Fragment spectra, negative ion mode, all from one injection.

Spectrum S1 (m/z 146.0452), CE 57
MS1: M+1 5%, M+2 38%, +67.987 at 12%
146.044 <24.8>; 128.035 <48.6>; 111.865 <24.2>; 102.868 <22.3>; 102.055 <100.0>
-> [M-H]- of C5H9NO4: glutamic acid, NC(CCC(=O)O)C(=O)O. Class: Carboxylic acids and derivatives. RT = 0.4 min.
Chance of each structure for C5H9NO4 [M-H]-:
- glutamic acid, NC(CCC(=O)O)C(=O)O (0.92)
- something else (0.08)
Peaks:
- 146.044 C5H8NO4- precursor
- 128.035 C5H6NO3- loss of H2O
- 102.055 C4H8NO2- loss of CO2

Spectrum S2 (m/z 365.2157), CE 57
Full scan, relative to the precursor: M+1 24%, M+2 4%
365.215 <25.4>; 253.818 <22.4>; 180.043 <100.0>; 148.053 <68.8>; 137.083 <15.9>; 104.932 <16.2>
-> Unassigned. RT = 0.4 min

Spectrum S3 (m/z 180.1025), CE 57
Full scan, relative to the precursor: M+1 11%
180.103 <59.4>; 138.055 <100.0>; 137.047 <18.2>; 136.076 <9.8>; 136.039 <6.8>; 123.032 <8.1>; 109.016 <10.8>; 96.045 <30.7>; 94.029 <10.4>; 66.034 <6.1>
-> Ion C10H14NO2-, likely [M-H]- of C10H15NO2; structure open. RT = 0.4 min.
Peaks:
- 180.103 C10H14NO2- precursor
- 138.055 C7H8NO2- loss of C3H6
- 136.076 C8H10NO- loss of C2H4O
- 136.039 C7H6NO2- loss of C3H8
- 96.045 C5H6NO- loss of C5H8O
- 94.029 C5H4NO- loss of C5H10O
- 66.034 C4H4N-

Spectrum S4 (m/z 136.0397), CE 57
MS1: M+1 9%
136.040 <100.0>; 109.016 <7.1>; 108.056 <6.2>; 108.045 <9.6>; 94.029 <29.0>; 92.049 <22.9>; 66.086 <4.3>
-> Ion C7H6NO2-, likely [M-H]- of C7H7NO2; structure open. RT = 0.4 min.
Peaks:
- 136.040 C7H6NO2- precursor
- 108.045 C6H6NO- loss of CO
- 94.029 C5H4NO- loss of C2H2O
- 92.049 C6H6N- loss of CO2

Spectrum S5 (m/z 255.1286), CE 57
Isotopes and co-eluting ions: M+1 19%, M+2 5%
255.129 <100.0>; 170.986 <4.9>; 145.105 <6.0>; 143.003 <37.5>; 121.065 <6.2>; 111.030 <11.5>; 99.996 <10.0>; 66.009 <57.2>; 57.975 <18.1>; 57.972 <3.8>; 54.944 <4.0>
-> Ion C11H19N4OS-, likely [M-H]- of C11H20N4OS; structure open. RT = 0.5 min.
Peaks:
- 255.129 C11H19N4OS- precursor
- 145.105 C8H17S-
- 121.065 C8H9O-
- 57.975 CNS-

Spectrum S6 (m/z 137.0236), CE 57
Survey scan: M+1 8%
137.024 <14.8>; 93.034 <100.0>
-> Ion C7H5O3-, likely [M-H]- of C7H6O3; structure open. RT = 0.6 min.
Chance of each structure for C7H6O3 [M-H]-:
- Salicylic acid, O=C(O)c1ccccc1O (0.41)
- 7-oxabicyclo[4.1.0]hepta-2,4-diene-2-carboxylic acid, O=C(O)C1=CC=CC2OC12 (0.13)
- 4-Hydroxybenzoic acid, O=C(O)c1ccc(O)cc1 (0.07)
- something else (0.39)
Peaks:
- 137.024 C7H5O3- precursor
- 93.034 C6H5O- loss of CO2

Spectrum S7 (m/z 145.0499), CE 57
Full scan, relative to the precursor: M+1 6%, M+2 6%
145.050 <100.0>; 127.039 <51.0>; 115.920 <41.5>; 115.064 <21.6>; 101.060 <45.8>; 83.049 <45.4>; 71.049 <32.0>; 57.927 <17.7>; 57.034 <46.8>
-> Tentative composition C6H9O4-. RT = 0.6 min.
Peaks:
- 145.050 C6H9O4- precursor
- 127.039 C6H7O3- loss of H2O
- 101.060 C5H9O2- loss of CO2
- 83.049 C5H7O- loss of CH2O3
- 71.049 C4H7O- loss of C2H2O3
- 57.034 C3H5O- loss of C3H4O3

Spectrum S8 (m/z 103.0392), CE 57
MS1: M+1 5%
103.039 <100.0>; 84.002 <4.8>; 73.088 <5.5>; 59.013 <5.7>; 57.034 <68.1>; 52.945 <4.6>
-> The ion is C4H7O3-. RT = 0.8 min.
Peaks:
- 103.039 C4H7O3- precursor
- 59.013 C2H3O2- loss of C2H4O
- 57.034 C3H5O- loss of CH2O2

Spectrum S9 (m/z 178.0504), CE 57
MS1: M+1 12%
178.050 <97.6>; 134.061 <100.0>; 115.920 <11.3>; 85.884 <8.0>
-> Ion C9H8NO3-, likely [M-H]- of C9H9NO3; structure open. RT = 0.8 min.
Chance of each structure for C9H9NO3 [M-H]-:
- 4-Acetamidobenzoic acid, CC(=O)Nc1ccc(C(=O)O)cc1 (0.36)
- Hippuric acid, O=C(O)CNC(=O)c1ccccc1 (0.05)
- something else (0.59)
Peaks:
- 178.050 C9H8NO3- precursor
- 134.061 C8H8NO- loss of CO2

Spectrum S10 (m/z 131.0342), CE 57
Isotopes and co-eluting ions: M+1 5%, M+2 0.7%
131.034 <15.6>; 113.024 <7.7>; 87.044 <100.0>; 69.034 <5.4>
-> The ion is C5H7O4-. RT = 0.8 min.
Peaks:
- 131.034 C5H7O4- precursor
- 113.024 C5H5O3- loss of H2O
- 87.044 C4H7O2- loss of CO2
- 69.034 C4H5O- loss of CH2O3

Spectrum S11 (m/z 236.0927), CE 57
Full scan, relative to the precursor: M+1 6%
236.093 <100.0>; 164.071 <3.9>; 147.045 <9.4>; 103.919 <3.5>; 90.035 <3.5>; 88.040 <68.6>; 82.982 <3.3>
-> Ion C12H14NO4-, likely [M-H]- of C12H15NO4; structure open. Class: Carboxylic acids and derivatives. RT = 0.8 min.
Chance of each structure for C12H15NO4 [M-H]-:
- 1-carboxyethylphenylalanine, CC(NC(Cc1ccccc1)C(=O)O)C(=O)O (0.13)
- 2-[(2-methoxyacetyl)amino]-3-phenylpropanoic acid, COCC(=O)NC(Cc1ccccc1)C(=O)O (0.04)
- something else (0.83)
Peaks:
- 236.093 C12H14NO4- precursor
- 164.071 C9H10NO2- loss of C3H4O2
- 147.045 C9H7O2- loss of C3H7NO2
- 90.035 C6H4N-
- 88.040 C3H6NO2-

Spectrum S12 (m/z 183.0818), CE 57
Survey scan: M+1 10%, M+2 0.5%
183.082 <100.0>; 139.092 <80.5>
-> No confident match or formula. RT = 0.8 min

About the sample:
Mass spectrometer: Thermo Q Exactive HF hybrid Orbitrap
Run details: dose: 20 µM; treatment: Chlorpheniraminemaleate; medium: Brain Heart Infusion; material: bacterial growth medium; run type: medium control; chromatography: HILIC; ACQUITY UPLC BEH Amide (150 x 2.1mm,1.7um)
Project: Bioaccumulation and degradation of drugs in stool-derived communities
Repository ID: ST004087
